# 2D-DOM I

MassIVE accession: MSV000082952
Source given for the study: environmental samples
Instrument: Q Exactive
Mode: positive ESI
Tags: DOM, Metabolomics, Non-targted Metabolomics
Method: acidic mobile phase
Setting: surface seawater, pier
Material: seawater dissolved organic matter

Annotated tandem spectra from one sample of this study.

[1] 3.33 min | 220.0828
strong (>30%): 220.0833 [C9H10N5O2+ (precursor)]
medium (5-30%): 202.0718 [C9H8N5O+ loss of H2O] 178.0607 [C8H8N3O2+ loss of CH2N2] 192.0879 [C8H10N5O+ loss of CO] 185.0461 [C9H5N4O+ loss of H2O + NH3]
weak (<5%): 175.0616 [C8H7N4O+ loss of CH3NO] 159.0665 [C8H7N4+ loss of CH3NO2] 177.0771 [C8H9N4O+ loss of HNCO] 202.1220 206.0455 160.0509 [C8H6N3O+ loss of CH4N2O] 185.0817 164.0569 [C6H6N5O+ loss of C3H4O] 167.0707
Interpretation: Likely formula C9H9N5O2 ([M+H]+, ion C9H10N5O2+). Likely class: Pteridines and derivatives. Estimated probability 0.94.

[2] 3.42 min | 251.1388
strong (>30%): 251.1390 [C13H19N2O3+ (precursor)] 233.1284 [C13H17N2O2+ loss of H2O]
medium (5-30%): 205.1338 [C12H17N2O+ loss of CH2O2] 233.0949
weak (<5%): 219.0762 148.0756 [C9H10NO+] 219.1126 [C12H15N2O2+ loss of CH4O] 191.0816 [C10H11N2O2+ loss of C3H8O] 164.0706 [C9H10NO2+ loss of C4H9NO] 234.1125 [C13H16NO3+ loss of NH3] 163.0750 206.1168 135.1170 205.0995
Interpretation: Likely formula C13H18N2O3 ([M+H]+, ion C13H19N2O3+). Estimated probability 0.72.

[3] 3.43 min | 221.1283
strong (>30%): 221.1283 [C12H17N2O2+ (precursor)] 193.1335 [C11H17N2O+ loss of CO]
medium (5-30%): 203.1178 [C12H15N2O+ loss of H2O] 175.1230 [C11H15N2+ loss of CH2O2] 203.0821 90.9772 193.0605 203.0588
weak (<5%): 137.0707 [C7H9N2O+ loss of C5H8O] 179.0817 [C9H11N2O2+ loss of C3H6] 176.1066 [C11H14NO+ loss of CH3NO] 160.0501 138.0550 [C7H8NO2+ loss of C5H9N] 165.0658 [C8H9N2O2+ loss of C4H8]
Interpretation: Composition C12H17N2O2+; not identified further. Estimated probability 0.98.

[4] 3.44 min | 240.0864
strong (>30%): 240.0867 [C11H14NO5+ (precursor)] 101.0601 [C5H9O2+]
medium (5-30%): 222.0763 [C11H12NO4+ loss of H2O] 208.0589 208.0955 222.1113 180.0657 [C9H10NO3+ loss of C2H4O2]
weak (<5%): 190.0506 [C10H8NO3+ loss of CH6O2] 149.0961 [C10H13O+ loss of CHNO4] 223.0960 194.1175 222.1481 176.0704 [C10H10NO2+ loss of CH2O2 + H2O] 162.0544 [C9H8NO2+ loss of C2H6O3]
Interpretation: Composition C11H14NO5+; not identified further. Estimated probability 0.99.

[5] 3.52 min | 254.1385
strong (>30%): 218.1174 [C13H16NO2+ loss of 2 H2O] 254.1391 [C13H20NO4+ (precursor)] 236.1281 [C13H18NO3+ loss of H2O]
medium (5-30%): 190.1225 [C12H16NO+ loss of CH2O2 + H2O] 236.0928 222.0755 237.1231 194.0816 [C10H12NO3+ loss of C3H8O] 236.1658 218.0824
weak (<5%): 208.0977 [C11H14NO3+ loss of C2H6O] 152.0346 [C7H6NO3+] 166.0502 [C8H8NO3+ loss of C5H12O] 148.0756 [C9H10NO+]
Interpretation: Likely formula C13H19NO4 ([M+H]+, ion C13H20NO4+). Estimated probability 0.89.

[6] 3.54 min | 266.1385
strong (>30%): 266.1393 [C14H20NO4+ (precursor)] 248.1278 [C14H18NO3+ loss of H2O] 234.1128 [C13H16NO3+ loss of CH4O]
medium (5-30%): 234.0759 230.1171 [C14H16NO2+ loss of 2 H2O] 248.0897 206.1174 [C12H16NO2+ loss of C2H4O2] 220.1322 206.0807 [C11H12NO3+ loss of C3H8O] 202.1228 [C13H16NO+ loss of CH2O2 + H2O] 220.0975 [C12H14NO3+ loss of C2H6O] 216.1210 238.1077 [C12H16NO4+ loss of C2H4] 139.0390 [C7H7O3+]
Interpretation: Composition C14H20NO4+; not identified further. Estimated probability 1.00.

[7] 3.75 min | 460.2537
strong (>30%): 460.2568 [C22H38NO9+ (precursor)] 442.2434 [C22H36NO8+ loss of H2O] 380.2429 [C21H34NO5+ loss of CH4O4]
medium (5-30%): 86.0606 [C4H8NO+] 362.2320 [C21H32NO4+ loss of CH6O5] 216.1224 [C10H18NO4+] 328.2120 [C17H30NO5+] 407.1370 425.1473 398.2553 [C21H36NO6+ loss of CH2O3] 379.1411 361.1292 333.1344
weak (<5%): 100.0764 [C5H10NO+]
Interpretation: Ion formula probably C22H38NO9+. Estimated probability 0.54.

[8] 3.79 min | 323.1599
strong (>30%): 323.1605 [C16H23N2O5+ (precursor)]
medium (5-30%): 305.1491 [C16H21N2O4+ loss of H2O] 291.1340 [C15H19N2O4+ loss of CH4O] 305.1111 273.1233 [C15H17N2O3+ loss of CH6O2] 291.0981 274.1075 [C15H16NO4+ loss of CH7NO] 259.1061 262.1443 [C15H20NO3+ loss of CH3NO2] 182.0819 [C9H12NO3+] 246.1124 [C14H16NO3+ loss of C2H7NO2] 202.1228 [C13H16NO+] 287.1353 277.1529
Interpretation: Composition C16H23N2O5+; not identified further. Estimated probability 0.98.

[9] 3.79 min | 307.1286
strong (>30%): 307.1276 [C15H19N2O5+ (precursor)] 289.1179 [C15H17N2O4+ loss of H2O] 140.0705 [C7H10NO2+]
medium (5-30%): 289.1551 275.1043 275.1404 247.1084 [C13H15N2O3+ loss of C2H4O2] 261.1222 279.1341 [C14H19N2O4+ loss of CO] 168.0660 [C8H10NO3+] 262.1073 [C14H16NO4+ loss of CH3NO] 190.1225 [C12H16NO+] 122.0603 [C7H8NO+] 290.1030 [C15H16NO5+ loss of NH3]
Interpretation: Composition C15H19N2O5+; not identified further. Estimated probability 0.95.

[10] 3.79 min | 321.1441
strong (>30%): 321.1440 [C16H21N2O5+ (precursor)]
medium (5-30%): 303.1331 [C16H19N2O4+ loss of H2O] 275.1387 [C15H19N2O3+ loss of CH2O2] 289.1183 [C15H17N2O4+ loss of CH4O] 261.1236 [C14H17N2O3+ loss of C2H4O2] 244.0953 303.1708 304.1182 [C16H18NO5+ loss of NH3] 271.1080 [C15H15N2O3+ loss of CH6O2]
weak (<5%): 122.0601 [C7H8NO+] 285.1216 303.0961 233.1281 [C13H17N2O2+ loss of C3H4O3] 259.1443 [C15H19N2O2+ loss of CH2O3]
Interpretation: Composition C16H21N2O5+; not identified further. Estimated probability 1.00.

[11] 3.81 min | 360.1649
strong (>30%): 325.1279 [C16H21O7+ loss of H2O + NH3] 307.1181 [C16H19O6+ loss of 2 H2O + NH3] 279.1227 [C15H19O5+ loss of CH7NO3] 325.0912 343.1383 [C16H23O8+ loss of NH3] 261.1115 [C15H17O4+ loss of CH9NO4] 297.1329 [C15H21O6+ loss of CH5NO2] 289.1076 [C16H17O5+ loss of H9NO3] 265.1072 [C14H17O5+ loss of C2H9NO3]
medium (5-30%): 279.0865 [C14H15O6+ loss of C2H11NO2] 219.1021 [C13H15O3+] 247.0971 [C14H15O4+] 307.0821 297.0960 [C14H17O7+ loss of C2H9NO]
Interpretation: Likely formula C16H22O8 ([M+NH4]+, ion C16H26NO8+). Estimated probability 0.96.

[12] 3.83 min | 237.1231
strong (>30%): 237.1234 [C12H17N2O3+ (precursor)] 192.1019 [C11H14NO2+ loss of CH3NO] 164.1069 [C10H14NO+ loss of C2H3NO2]
medium (5-30%): 219.1130 [C12H15N2O2+ loss of H2O] 124.0758 [C7H10NO+] 195.0765 [C9H11N2O3+ loss of C3H6] 98.0604 [C5H8NO+]
weak (<5%): 166.1226 [C10H16NO+ loss of C2HNO2] 140.0704 [C7H10NO2+ loss of C5H7NO] 209.1294 [C11H17N2O2+ loss of CO] 191.1183 [C11H15N2O+ loss of CH2O2] 177.0664 [C9H9N2O2+ loss of C3H8O] 220.0960 96.0446 [C5H6NO+]
Interpretation: Composition C12H17N2O3+; not identified further. Estimated probability 1.00.

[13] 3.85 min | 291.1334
strong (>30%): 291.1340 [C15H19N2O4+ (precursor)]
medium (5-30%): 245.1288 [C14H17N2O2+ loss of CH2O2] 273.1231 [C15H17N2O3+ loss of H2O] 246.1127 [C14H16NO3+ loss of CH3NO] 124.0759 [C7H10NO+] 274.1066 [C15H16NO4+ loss of NH3]
weak (<5%): 202.1217 96.0449 [C5H6NO+] 259.1084 [C14H15N2O3+ loss of CH4O] 228.1019 [C14H14NO2+ loss of CH5NO2] 247.1444 [C14H19N2O2+ loss of CO2] 259.0720 231.1131 [C13H15N2O2+ loss of C2H4O2] 218.1174 [C13H16NO2+ loss of C2H3NO2]
Interpretation: Composition C15H19N2O4+; not identified further. Estimated probability 1.00.

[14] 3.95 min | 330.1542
strong (>30%): 295.1176 [C15H19O6+ loss of H2O + NH3] 313.1268 277.1071 [C15H17O5+ loss of 2 H2O + NH3] 249.1118 [C14H17O4+ loss of CH7NO3] 267.1228 [C14H19O5+ loss of CH5NO2]
medium (5-30%): 231.1015 [C14H15O3+ loss of CH9NO4] 295.0824 235.0967 [C13H15O4+ loss of C2H9NO3] 312.1442 [C15H22NO6+ loss of H2O] 210.1131 [C11H16NO3+] 203.1071 [C13H15O2+] 189.0914 [C12H13O2+] 231.1383 259.0967 [C15H15O4+ loss of H9NO3]
Interpretation: Likely formula C15H20O7 ([M+NH4]+, ion C15H24NO7+). Estimated probability 0.96.

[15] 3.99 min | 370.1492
strong (>30%): 335.1126 [C17H19O7+ loss of H2O + NH3] 335.1496 353.1242 [C17H21O8+ loss of NH3] 317.1388 370.1500 [C17H24NO8+ (precursor)] 353.1608 307.1184 [C16H19O6+ loss of CH5NO2] 352.1374 271.1330 289.1070 [C16H17O5+ loss of CH7NO3] 289.1440
medium (5-30%): 229.1223 [C15H17O2+] 317.1019 [C17H17O6+ loss of 2 H2O + NH3] 334.1310
Interpretation: Composition C17H24NO8+; not identified further. Estimated probability 0.99.

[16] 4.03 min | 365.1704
strong (>30%): 365.1701 [C18H25N2O6+ (precursor)] 333.1437 [C17H21N2O5+ loss of CH4O] 347.1595 [C18H23N2O5+ loss of H2O] 315.1341 [C17H19N2O4+ loss of CH6O2]
medium (5-30%): 347.1213 315.0970 273.1233 [C15H17N2O3+ loss of C3H8O3] 333.1058 287.1371 [C13H21NO6+•] 305.1483 301.1471 287.1005 329.1409 275.1386 [C15H19N2O3+ loss of C3H6O3]
Interpretation: Composition C18H25N2O6+; not identified further. Estimated probability 0.98.

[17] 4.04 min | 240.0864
strong (>30%): 240.0864 [C11H14NO5+ (precursor)] 208.0602 [C10H10NO4+ loss of CH4O]
medium (5-30%): 222.1122 180.0648 [C9H10NO3+ loss of C2H4O2]
weak (<5%): 190.0499 [C10H8NO3+ loss of CH6O2] 162.0543 [C9H8NO2+ loss of C2H6O3] 194.1171 194.0804 [C10H12NO3+ loss of CH2O2] 222.0774 138.0549 [C7H8NO2+] 166.0497 [C8H8NO3+ loss of C3H6O2] 134.0599 [C8H8NO+] 176.1070 223.0959
Interpretation: Likely formula C11H13NO5 ([M+H]+, ion C11H14NO5+). Estimated probability 0.93.

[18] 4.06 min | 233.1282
strong (>30%): 215.1178 [C13H15N2O+ loss of H2O] 233.1283 [C13H17N2O2+ (precursor)]
medium (5-30%): 161.0711 [C9H9N2O+ loss of C4H8O]
weak (<5%): 200.0943 172.0995
Interpretation: Likely formula C13H16N2O2 ([M+H]+, ion C13H17N2O2+). Estimated probability 0.75.

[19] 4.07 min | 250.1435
strong (>30%): 250.1436 [C14H20NO3+ (precursor)]
medium (5-30%): 150.0913 [C9H12NO+] 232.1329 [C14H18NO2+ loss of H2O] 232.0972 101.0600 [C5H9O2+]
weak (<5%): 173.0603 [C11H9O2+ loss of C3H11NO] 204.1375 190.0852 204.0992 147.0806 [C10H11O+] 218.0819 237.0866 222.0769 190.1224
Interpretation: Composition C14H20NO3+; not identified further. Estimated probability 1.00.

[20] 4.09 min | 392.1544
strong (>30%): 199.0967 [C10H15O4+] 125.0600 [C7H9O2+] 163.0754 [C10H11O2+] 151.0754 [C9H11O2+]
medium (5-30%): 294.2419 141.0184 [C6H5O4+] 276.2321 181.0857 [C10H13O3+] 374.1662 95.0497 [C6H7O+] 339.1078 [C16H19O8+ loss of 2 H2O + NH3] 375.1545 135.0806 [C9H11O+] 149.0238 [C8H5O3+]
Interpretation: Likely formula C16H22O10 ([M+NH4]+, ion C16H26NO10+). Likely class: Organooxygen compounds. Estimated probability 0.94.

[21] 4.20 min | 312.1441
strong (>30%): 312.1454 [C15H22NO6+ (precursor)] 294.1347 [C15H20NO5+ loss of H2O] 295.1177 [C15H19O6+ loss of NH3] 277.1083 [C15H17O5+ loss of H2O + NH3] 280.1190 [C14H18NO5+ loss of CH4O] 249.1104 234.1120 [C13H16NO3+ loss of C2H6O3] 294.0980
medium (5-30%): 259.0960 [C15H15O4+ loss of 2 H2O + NH3] 231.1026 [C14H15O3+ loss of CH7NO3] 276.1252 192.1024 [C11H14NO2+] 280.0834 248.1294 [C14H18NO3+ loss of CH2O2 + H2O]
Interpretation: Composition C15H22NO6+; not identified further. Estimated probability 1.00.

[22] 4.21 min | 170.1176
strong (>30%): 97.1016 [C7H13+ loss of C2H3NO2] 125.0963 [C8H13O+ loss of CH3NO] 107.0859 [C8H11+ loss of CH5NO2] 170.1178 [C9H16NO2+ (precursor)] 83.0861 [C6H11+ loss of C3H5NO2] 124.1122 [C8H14N+ loss of CH2O2] 135.0805 [C9H11O+ loss of H2O + NH3] 142.1227 [C8H16NO+ loss of CO] 79.0548 [C6H7+ loss of C3H9NO2]
medium (5-30%): 93.0704 [C7H9+ loss of C2H7NO2] 152.0166 153.0910 [C9H13O2+ loss of NH3] 81.0704 [C6H9+ loss of C3H7NO2] 100.1125 [C6H14N+ loss of C3H2O2]
Interpretation: Composition C9H16NO2+; not identified further. Estimated probability 1.00.
Structure candidates for C9H17NO3 [M+H-H2O]+, most likely first: 9-amino-9-oxononanoic acid, NC(=O)CCCCCCCC(=O)O 0.10 | none of these 0.90

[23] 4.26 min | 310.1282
strong (>30%): 310.1292 [C15H20NO6+ (precursor)] 232.0968 [C13H14NO3+ loss of C2H6O3] 292.1187 [C15H18NO5+ loss of H2O] 204.1019 [C12H14NO2+] 138.0914 [C8H12NO+] 264.1232 [C14H18NO4+ loss of CH2O2]
medium (5-30%): 278.1030 [C14H16NO5+ loss of CH4O] 293.1493 292.1538 293.0989 246.1112 274.1096 260.0905 250.1068 [C13H16NO4+ loss of C2H4O2]
Interpretation: Composition C15H20NO6+; not identified further. Estimated probability 1.00.

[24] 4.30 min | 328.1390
strong (>30%): 140.1071 [C8H14NO+] 293.1388 311.1131 [C15H19O7+ loss of NH3] 275.1279 293.1026 [C15H17O6+ loss of H2O + NH3] 311.1508 247.1335 310.1292 [C15H20NO6+ loss of H2O]
medium (5-30%): 265.1069 [C14H17O5+ loss of CH5NO2] 247.0959 [C14H15O4+ loss of CH7NO3] 296.1135 [C14H18NO6+ loss of CH4O] 229.1229 275.0922 [C15H15O5+ loss of 2 H2O + NH3] 265.1419
Interpretation: Composition C15H22NO7+; not identified further. Estimated probability 1.00.

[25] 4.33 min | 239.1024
strong (>30%): 239.1028 [C11H15N2O4+ (precursor)] 161.0711 [C9H9N2O+ loss of C2H6O3]
medium (5-30%): 221.0926 [C11H13N2O3+ loss of H2O] 207.0767 [C10H11N2O3+ loss of CH4O] 179.0820 [C9H11N2O2+ loss of C2H4O2] 189.0662 [C10H9N2O2+ loss of CH6O2] 193.0986
weak (<5%): 180.0894 [C9H12N2O2+•] 133.0763 [C8H9N2+] 194.1047 147.0551 [C8H7N2O+ loss of C3H8O3] 145.0762 [C9H9N2+ loss of C2H6O4] 134.0842 175.0745
Interpretation: Likely formula C11H14N2O4 ([M+H]+, ion C11H15N2O4+). Estimated probability 0.99.
Structure candidates for C11H14N2O4 [M+H]+, most likely first: 3-[5-(3-methoxy-3-oxopropyl)pyrazin-2-yl]propanoic acid, COC(=O)CCc1cnc(CCC(=O)O)cn1 0.18 | none of these 0.82

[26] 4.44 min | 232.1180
strong (>30%): 137.0598 [C8H9O2+ loss of C2H9NO3]
medium (5-30%): 197.0809 [C10H13O4+ loss of H2O + NH3] 183.0653 [C9H11O4+ loss of CH7NO]
weak (<5%): 165.0548
Interpretation: Likely formula C10H14O5 ([M+NH4]+, ion C10H18NO5+). Estimated probability 0.97.

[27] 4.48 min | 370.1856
strong (>30%): 335.1494 [C18H23O6+ loss of H2O + NH3] 353.1604 [C18H25O7+ loss of NH3] 317.1388 [C18H21O5+ loss of 2 H2O + NH3] 289.1437 [C17H21O4+ loss of CH7NO3] 335.1126 353.1234 271.1331 [C17H19O3+ loss of CH9NO4] 370.1898 [C18H28NO7+ (precursor)]
medium (5-30%): 307.1541 [C17H23O5+ loss of CH5NO2] 299.1292 [C18H19O4+ loss of H9NO3] 307.1181 [C16H19O6+ loss of C2H9NO] 243.1377 [C16H19O2+] 338.1245 352.1384
Interpretation: Likely formula C18H24O7 ([M+NH4]+, ion C18H28NO7+). Estimated probability 0.98.

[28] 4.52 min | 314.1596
strong (>30%): 282.1340 [C14H20NO5+ loss of CH4O] 222.1123 [C12H16NO3+ loss of C3H8O3] 297.1328 [C15H21O6+ loss of NH3] 279.1227 [C15H19O5+ loss of H2O + NH3] 314.1634 [C15H24NO6+ (precursor)] 296.1498 [C15H22NO5+ loss of H2O]
medium (5-30%): 233.1173 [C14H17O3+ loss of CH7NO3] 264.1233 [C14H18NO4+ loss of CH6O2] 261.1121 [C15H17O4+ loss of 2 H2O + NH3] 254.1386 [C13H20NO4+ loss of C2H4O2] 282.0982 251.1287 [C14H19O4+ loss of CH5NO2] 236.0918 [C12H14NO4+ loss of C3H10O2] 296.1140
Interpretation: Composition C15H24NO6+; not identified further. Estimated probability 1.00.

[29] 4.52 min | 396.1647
strong (>30%): 361.1288 [C19H21O7+ loss of H2O + NH3] 379.1351 396.1663 [C19H26NO8+ (precursor)] 361.1660 379.1774 315.1222 [C18H19O5+ loss of CH7NO3] 343.1544 378.1554 [C19H24NO7+ loss of H2O] 333.1339 [C18H21O6+ loss of CH5NO2] 343.1176 [C19H19O6+ loss of 2 H2O + NH3] 315.1592
medium (5-30%): 364.1417 269.1540 [C18H21O2+] 287.1277 [C17H19O4+]
Interpretation: Composition C19H26NO8+; not identified further. Estimated probability 0.99.

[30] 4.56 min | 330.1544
strong (>30%): 295.1179 [C15H19O6+ loss of H2O + NH3] 313.1283 [C15H21O7+ loss of NH3] 277.1074 [C15H17O5+ loss of 2 H2O + NH3] 249.1124 [C14H17O4+ loss of CH7NO3] 267.1224 [C14H19O5+ loss of CH5NO2] 235.0970 [C13H15O4+ loss of C2H9NO3] 88.0399
medium (5-30%): 277.1436 295.1532 281.1022 [C14H17O6+ loss of CH7NO] 217.0865 [C13H13O3+] 231.1021 [C14H15O3+ loss of CH9NO4] 189.0913 [C12H13O2+] 263.0921 [C14H15O5+ loss of CH9NO2]
Interpretation: Composition C15H24NO7+; not identified further. Estimated probability 1.00.

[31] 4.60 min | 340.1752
strong (>30%): 340.1761 [C17H26NO6+ (precursor)] 294.1697 [C16H24NO4+ loss of CH2O2]
medium (5-30%): 323.1519 88.0399 [C3H6NO2+] 305.1392 [C17H21O5+ loss of H2O + NH3] 95.0861 [C7H11+] 322.1296 308.1138 322.1666 [C17H24NO5+ loss of H2O] 323.1140 259.1331 [C16H19O3+ loss of CH7NO3] 287.1281 [C17H19O4+ loss of 2 H2O + NH3] 305.1034 262.1064
Interpretation: Composition C17H26NO6+; not identified further. Estimated probability 1.00.

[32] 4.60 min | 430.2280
strong (>30%): 117.0549 [C5H9O3+] 103.0394 [C4H7O3+]
medium (5-30%): 395.1245 395.1789 377.1628 430.2315 [C17H36NO11+ (precursor)] 161.0812 [C7H13O4+] 349.1280 103.0756 [C5H11O2+] 359.1494 377.1160 266.8651 331.1228 [C11H23O11+ loss of C6H13N] 331.1548
Interpretation: Likely formula C17H32O11 ([M+NH4]+, ion C17H36NO11+). Likely class: Carboxylic acids and derivatives. Estimated probability 0.95.
Structure candidates for C17H32O11 [M+NH4]+, most likely first: COC(=O)COCCOCCOCCOCCOCCOCCOCC(=O)O 0.44 | none of these 0.56

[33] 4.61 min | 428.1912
strong (>30%): 393.1554 [C20H25O8+ loss of H2O + NH3] 375.1437 [C20H23O7+ loss of 2 H2O + NH3] 264.8679 411.1696 347.1493 [C19H23O6+ loss of CH7NO3] 329.1389 [C19H21O5+ loss of CH9NO4] 315.1230 [C18H19O5+] 333.1339 [C18H21O6+ loss of C2H9NO3]
medium (5-30%): 357.1331 [C20H21O6+ loss of H9NO3] 361.1283 [C19H21O7+ loss of CH9NO2] 379.1429 375.1825 365.1608 [C19H25O7+ loss of CH5NO2] 301.1079 [C17H17O5+]
Interpretation: Likely formula C20H26O9 ([M+NH4]+, ion C20H30NO9+). Estimated probability 0.97.
